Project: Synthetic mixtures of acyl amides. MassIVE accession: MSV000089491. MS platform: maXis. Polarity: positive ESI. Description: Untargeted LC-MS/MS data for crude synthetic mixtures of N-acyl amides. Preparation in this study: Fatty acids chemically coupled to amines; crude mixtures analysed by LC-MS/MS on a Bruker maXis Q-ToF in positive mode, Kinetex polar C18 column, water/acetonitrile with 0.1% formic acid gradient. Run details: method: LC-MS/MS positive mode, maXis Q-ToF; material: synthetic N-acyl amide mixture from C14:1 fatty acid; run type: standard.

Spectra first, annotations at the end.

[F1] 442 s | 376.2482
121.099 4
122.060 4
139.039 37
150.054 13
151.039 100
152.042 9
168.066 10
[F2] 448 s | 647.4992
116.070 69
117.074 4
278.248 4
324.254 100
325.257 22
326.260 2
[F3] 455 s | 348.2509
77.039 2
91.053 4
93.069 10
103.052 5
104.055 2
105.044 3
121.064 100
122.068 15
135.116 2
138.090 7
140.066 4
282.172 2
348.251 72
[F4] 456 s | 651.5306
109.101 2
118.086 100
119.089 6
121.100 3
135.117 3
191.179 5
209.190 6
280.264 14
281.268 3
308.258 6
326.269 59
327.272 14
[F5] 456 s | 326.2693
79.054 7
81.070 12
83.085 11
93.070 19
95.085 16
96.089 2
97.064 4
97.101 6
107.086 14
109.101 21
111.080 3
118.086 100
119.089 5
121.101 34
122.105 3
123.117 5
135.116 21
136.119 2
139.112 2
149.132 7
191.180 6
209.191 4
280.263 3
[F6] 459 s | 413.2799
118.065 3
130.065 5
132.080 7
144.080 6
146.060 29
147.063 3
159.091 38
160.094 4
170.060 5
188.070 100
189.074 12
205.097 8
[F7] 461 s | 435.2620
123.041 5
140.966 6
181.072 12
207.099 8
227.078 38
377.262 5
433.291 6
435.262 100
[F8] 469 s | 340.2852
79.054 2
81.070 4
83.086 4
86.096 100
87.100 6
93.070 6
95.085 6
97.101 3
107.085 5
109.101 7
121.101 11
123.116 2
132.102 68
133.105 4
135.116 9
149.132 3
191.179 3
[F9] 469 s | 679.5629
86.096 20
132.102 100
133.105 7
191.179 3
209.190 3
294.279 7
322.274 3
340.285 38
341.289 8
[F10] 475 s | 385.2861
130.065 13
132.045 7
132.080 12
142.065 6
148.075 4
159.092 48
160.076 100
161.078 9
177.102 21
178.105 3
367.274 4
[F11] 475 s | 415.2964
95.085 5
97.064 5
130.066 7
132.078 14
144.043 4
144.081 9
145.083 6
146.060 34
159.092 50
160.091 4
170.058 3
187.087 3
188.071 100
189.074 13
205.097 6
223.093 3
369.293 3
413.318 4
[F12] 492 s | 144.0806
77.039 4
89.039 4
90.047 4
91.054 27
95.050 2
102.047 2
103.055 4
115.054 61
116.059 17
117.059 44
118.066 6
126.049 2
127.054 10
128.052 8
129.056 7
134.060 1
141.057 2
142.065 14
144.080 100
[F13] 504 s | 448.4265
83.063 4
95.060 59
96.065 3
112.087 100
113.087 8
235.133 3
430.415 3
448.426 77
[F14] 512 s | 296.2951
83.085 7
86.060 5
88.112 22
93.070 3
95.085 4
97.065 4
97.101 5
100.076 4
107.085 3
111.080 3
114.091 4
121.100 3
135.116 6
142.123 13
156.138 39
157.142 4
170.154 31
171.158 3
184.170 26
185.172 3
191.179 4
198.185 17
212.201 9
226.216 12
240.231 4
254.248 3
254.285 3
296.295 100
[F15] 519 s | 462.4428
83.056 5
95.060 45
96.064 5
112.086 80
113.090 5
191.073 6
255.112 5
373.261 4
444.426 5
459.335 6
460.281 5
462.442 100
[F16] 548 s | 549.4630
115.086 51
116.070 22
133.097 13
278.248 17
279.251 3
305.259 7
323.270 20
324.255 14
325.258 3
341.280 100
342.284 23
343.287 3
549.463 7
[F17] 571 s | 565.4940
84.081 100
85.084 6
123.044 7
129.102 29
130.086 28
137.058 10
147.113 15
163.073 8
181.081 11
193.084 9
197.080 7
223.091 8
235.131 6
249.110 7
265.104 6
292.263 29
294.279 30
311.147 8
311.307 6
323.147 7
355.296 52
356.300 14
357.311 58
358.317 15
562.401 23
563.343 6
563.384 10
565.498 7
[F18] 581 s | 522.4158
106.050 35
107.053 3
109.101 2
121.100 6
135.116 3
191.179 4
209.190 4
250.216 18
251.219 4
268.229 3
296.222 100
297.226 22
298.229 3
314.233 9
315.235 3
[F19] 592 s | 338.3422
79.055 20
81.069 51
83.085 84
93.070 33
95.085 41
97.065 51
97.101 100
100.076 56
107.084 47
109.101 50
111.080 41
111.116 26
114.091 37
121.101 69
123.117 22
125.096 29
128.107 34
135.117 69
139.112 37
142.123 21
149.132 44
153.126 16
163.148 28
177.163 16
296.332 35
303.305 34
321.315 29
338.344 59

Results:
F1 (376.2482): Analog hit: 3-hydroxytetradecanoyl dopamine | CCCCCCCCCCCC(O)CC(=O)NCCc1ccc(O)c(O)c1 | [M+H-H2O]+ | delta +13.9793 | +O -H2. Ion formula C22H34NO4+. The formula is firmer than the structure.
Fragment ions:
  168.066 C8H10NO3+
  151.039 C8H7O3+
  150.054 C8H8NO2+
F2 (647.4992): Ion formula C38H67N2O6+; adduct and structure open.
Fragment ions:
  324.254 C19H34NO3+
  278.248 C18H32NO+
  116.070 C5H10NO2+
F3 (348.2509): Ion C19H35NNaO3+, likely [M+Na]+ of C19H35NO3; structure open. This ion alone may not settle the call. Estimated probability 0.92.
Fragment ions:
  348.251 precursor
  138.090 C8H12NO+
  121.064 C8H9O+
  93.069 C7H9+
F4 (651.5306): Ion formula C38H71N2O6+; adduct and structure open. Estimated probability 0.98.
Fragment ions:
  326.269 C19H36NO3+
  308.258 C19H34NO2+
  280.264 C18H34NO+
  209.190 C14H25O+
  191.179 C14H23+
  118.086 C5H12NO2+
F5 (326.2693): Ion formula C19H36NO3+; adduct and structure open. Estimated probability 1.00.
Fragment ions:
  191.180 C14H23+
  149.132 C11H17+
  135.116 C10H15+
  123.117 C9H15+
  121.101 C9H13+
  118.086 C5H12NO2+
  109.101 C8H13+
  107.086 C8H11+
  97.101 C7H13+
  95.085 C7H11+
  93.070 C7H9+
  83.085 C6H11+
  81.070 C6H9+
  79.054 C6H7+
F6 (413.2799): Ion formula C25H37N2O3+; adduct and structure open. Likely class: Carboxylic acids and derivatives.
Fragment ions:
  205.097 C11H13N2O2+
  188.070 C11H10NO2+
  170.060 C11H8NO+
  159.091 C10H11N2+
  146.060 C9H8NO+
  144.080 C10H10N+
  132.080 C9H10N+
  130.065 C9H8N+
F7 (435.2620): Ion C25H36N2NaO3+, likely [M+Na]+ of C25H36N2O3; structure open. This ion alone may not settle the call.
Fragment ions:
  435.262 precursor
  227.078 C11H12N2NaO2+
  207.099 C10H16NaO3+
  181.072 C10H10N2Na+
F8 (340.2852): Ion formula C20H38NO3+; adduct and structure open. May be an in-source fragment.
Fragment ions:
  135.116 C10H15+
  132.102 C6H14NO2+
  121.101 C9H13+
  109.101 C8H13+
  107.085 C8H11+
  95.085 C7H11+
  93.070 C7H9+
  86.096 C5H12N+
  81.070 C6H9+
F9 (679.5629): Ion formula C40H75N2O6+; adduct and structure open. Likely class: Carboxylic acids and derivatives. Estimated probability 0.99.
Fragment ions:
  340.285 C20H38NO3+
  294.279 C19H36NO+
  132.102 C6H14NO2+
  86.096 C5H12N+
F10 (385.2861): Ion C24H37N2O2+, likely [M+H]+ of C24H36N2O2; structure open. Estimated probability 0.95.
Fragment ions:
  177.102 C10H13N2O+
  160.076 C10H10NO+
  159.092 C10H11N2+
  148.075 C9H10NO+
  142.065 C10H8N+
  132.080 C9H10N+
  132.045 C8H6NO+
  130.065 C9H8N+
F11 (415.2964): Putatively Trp-C14:0 (C25H38N2O3, [M+H]+): CCCCCCCCCCCCCC(=O)NC(Cc1c[nH]c2ccccc12)C(=O)O Chain, branch and double-bond positions are not determined.
Fragment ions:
  205.097 C11H13N2O2+
  188.071 C11H10NO2+
  187.087 C11H11N2O+
  146.060 C9H8NO+
  144.081 C10H10N+
  95.085 C7H11+
F12 (144.0806): Ion formula C10H10N+; adduct and structure open. Estimated probability 1.00.
Fragment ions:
  144.080 precursor
  127.054 C10H7+
  118.066 C8H8N+
  115.054 C9H7+
  91.054 C7H7+
  77.039 C6H5+
F13 (448.4265): Ion C28H54N3O+, likely [M+H]+ of C28H53N3O; structure open.
Fragment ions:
  448.426 precursor
  112.087 C5H10N3+
  95.060 C5H7N2+
Possible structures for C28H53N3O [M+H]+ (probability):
  histamine-C23:0, CCCCCCCCCCCCCCCCCCCCCCC(=O)NCCc1ncc[nH]1: 0.10
  something else: 0.90
F14 (296.2951): Lipid *NCCCCC with * = one 14:1 acyl chain (C19H37NO, [M+H]+), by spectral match. Double-bond position and branching are not determined.
Fragment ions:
  296.295 precursor
  254.285 C17H36N+
  254.248 C16H32NO+
  240.231 C15H30NO+
  226.216 C14H28NO+
  212.201 C13H26NO+
  198.185 C12H24NO+
  184.170 C11H22NO+
  170.154 C10H20NO+
  156.138 C9H18NO+
  142.123 C8H16NO+
  135.116 C10H15+
  121.100 C9H13+
  114.091 C6H12NO+
  111.080 C7H11O+
  107.085 C8H11+
  100.076 C5H10NO+
  97.101 C7H13+
  97.065 C6H9O+
  95.085 C7H11+
  93.070 C7H9+
  88.112 C5H14N+
  86.060 C4H8NO+
  83.085 C6H11+
F15 (462.4428): Ion C29H56N3O+, likely [M+H]+ of C29H55N3O; structure open.
Fragment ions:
  462.442 precursor
  112.086 C5H10N3+
  95.060 C5H7N2+
Possible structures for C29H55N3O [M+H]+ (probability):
  histamine-C24:0, CCCCCCCCCCCCCCCCCCCCCCCC(=O)NCCc1ncc[nH]1: 0.17
  something else: 0.83
F16 (549.4630): Ion formula C33H61N2O4+; adduct and structure open. Estimated probability 0.92.
Fragment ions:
  549.463 precursor
  341.280 C19H37N2O3+
  323.270 C19H35N2O2+
  305.259 C19H33N2O+
  278.248 C18H32NO+
  133.097 C5H13N2O2+
  116.070 C5H10NO2+
  115.086 C5H11N2O+
F17 (565.4940): Ion formula probably C34H65N2O4+. Estimated probability 0.68.
Fragment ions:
  565.498 precursor
  357.311 C20H41N2O3+
  355.296 C20H39N2O3+
  294.279 C19H36NO+
  292.263 C19H34NO+
  235.131 C14H19O3+
  197.080 C10H13O4+
  147.113 C6H15N2O2+
  130.086 C6H12NO2+
  129.102 C6H13N2O+
  84.081 C5H10N+
F18 (522.4158): Ion C31H56NO5+, likely [M+H]+ of C31H55NO5; structure open. Likely class: Carboxylic acids and derivatives.
Fragment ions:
  314.233 C17H32NO4+
  296.222 C17H30NO3+
  250.216 C16H28NO+
  121.100 C9H13+
  106.050 C3H8NO3+
Possible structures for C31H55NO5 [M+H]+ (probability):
  CCCCC=CCCCCCCCC(=O)OC(C=CCCCCC)CCCCCCC(=O)NCC(=O)O: 0.45
  CCCCC=CCCCCCCCC(=O)N(C(=O)CCCCCCCC=CCCCC)C(CO)C(=O)O (in silico): 0.06
  something else: 0.49
F19 (338.3422): C22H43NO, seen as [M+H]+: FA 22:1 amide.
Fragment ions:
  338.344 precursor
  321.315 C22H41O+
  303.305 C22H39+
  177.163 C13H21+
  163.148 C12H19+
  153.126 C10H17O+
  149.132 C11H17+
  142.123 C8H16NO+
  139.112 C9H15O+
  135.117 C10H15+
  128.107 C7H14NO+
  125.096 C8H13O+
  123.117 C9H15+
  121.101 C9H13+
  114.091 C6H12NO+
  111.116 C8H15+
  111.080 C7H11O+
  109.101 C8H13+
  100.076 C5H10NO+
  97.101 C7H13+
  97.065 C6H9O+
  95.085 C7H11+
  93.070 C7H9+
  83.085 C6H11+
  81.069 C6H9+
